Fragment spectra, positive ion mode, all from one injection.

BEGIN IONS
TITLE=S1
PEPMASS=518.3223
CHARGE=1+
95.092 5
104.106 5 C5H14NO+
112.039 9 C5H6NO2+
125.002 5
132.107 10
183.123 5
184.010 5
184.074 100
185.081 11 C9H13O4+
214.143 5 C11H20NO3+
230.076 6
254.100 6
257.060 5
261.103 5
281.141 5
285.132 5
377.219 5
386.224 5
495.216 6
500.310 10 C26H47NO6P+ (loss of H2O)
515.297 5
518.327 26 C26H49NO7P+ (precursor)
END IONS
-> [M+H]+ of LPC 18:3, C26H48NO7P (rule-based lipid annotation). Observed at 316 s.

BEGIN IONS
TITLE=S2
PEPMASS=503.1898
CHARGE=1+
99.046 2
105.031 9
149.060 100 C9H9O2+
150.063 12
151.059 1
163.081 1
170.083 1
193.083 30
194.089 5
267.153 1
293.102 19 C15H17O6+
294.110 4
295.112 1
311.111 2
317.088 1
337.022 1
337.128 14 C17H21O7+
338.137 5
373.227 1
501.162 1
END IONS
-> Likely formula C26H30O10 ([M+H]+, ion C26H31O10+). Estimated probability 0.99. Observed at 334 s.
Possible structures for C26H30O10 [M+H]+ (probability): O=C(CCC(=O)OCCOCCOC(=O)c1ccccc1)OCCOCCOC(=O)c1ccccc1 (in silico), p=0.22; something else, p=0.78

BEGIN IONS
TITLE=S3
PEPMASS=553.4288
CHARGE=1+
89.060 9 C4H9O2+
127.152 11
133.087 63 C6H13O3+
134.088 3
177.112 38 C8H17O4+
178.111 4
179.125 3
183.210 9 C13H27+
221.137 20 C10H21O5+
227.244 4
239.146 8 C17H19O+
265.166 4 C12H25O6+
271.268 13
272.264 5
283.177 11 C12H27O7+
315.289 11 C19H39O3+
327.205 7 C14H31O8+
353.218 4 C16H33O8+
371.231 41 C16H35O9+
465.371 6
509.402 7 C27H57O8+ (loss of C2H4O)
553.430 100 C29H61O9+ (precursor)
END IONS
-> Likely formula C29H60O9 ([M+H]+, ion C29H61O9+). Estimated probability 0.93. Observed at 399 s.
Possible structures for C29H60O9 [M+H]+ (probability): CCCCCCCCCCCCCOCCOCCOCCOCCOCCOCCOCCOCCO, p=0.36; CC(C)CCCCCCCCCCOCCOCCOCCOCCOCCOCCOCCOCCO, p=0.05; something else, p=0.59

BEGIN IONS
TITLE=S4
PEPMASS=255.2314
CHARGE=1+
95.087 16 C7H11+
97.101 12 C7H13+
107.083 11
111.073 19
135.116 19 C10H15+
139.110 21
149.135 12
151.149 14 C11H19+
153.129 18 C10H17O+
157.131 11
163.154 15
167.144 14 C11H19O+ (loss of C5H12O)
171.140 13
177.161 14
181.152 16
185.151 13
199.161 10
213.168 11
219.210 71 C16H27+ (loss of 2 H2O)
220.215 12
237.223 100 C16H29O+ (loss of H2O)
255.233 68 C16H31O2+ (precursor)
END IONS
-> Composition C16H31O2+; not identified further. Estimated probability 0.99. Observed at 428 s.

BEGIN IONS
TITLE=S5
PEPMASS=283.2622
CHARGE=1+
81.070 11 C6H9+
95.086 29 C7H11+
97.065 21 C6H9O+
109.107 13
111.080 19 C7H11O+
115.086 12
121.096 15
123.120 14
135.124 23
143.101 15
167.142 19 C11H19O+
177.162 14
181.165 29
195.157 12
199.163 31
209.187 15
227.199 23 C14H27O2+ (loss of C4H8)
247.240 49 C18H31+ (loss of 2 H2O)
248.252 22
265.251 100 C18H33O+ (loss of H2O)
266.255 52
283.263 37 C18H35O2+ (precursor)
END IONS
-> Composition C18H35O2+; not identified further. Estimated probability 1.00. Observed at 467 s.
Possible structures for C18H34O2 [M+H]+ (probability): 5-tetradecyloxolan-2-one, CCCCCCCCCCCCCCC1CCC(=O)O1, p=0.10; something else, p=0.90

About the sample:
Source: Homo sapiens
MS platform: maXis
Run details: clinical group: deceased; extract: 80% methanol; material: skin swab; method: reverse phase C18, positive ESI, maXis II; treatment: decomposition of donor body outdoors
Study: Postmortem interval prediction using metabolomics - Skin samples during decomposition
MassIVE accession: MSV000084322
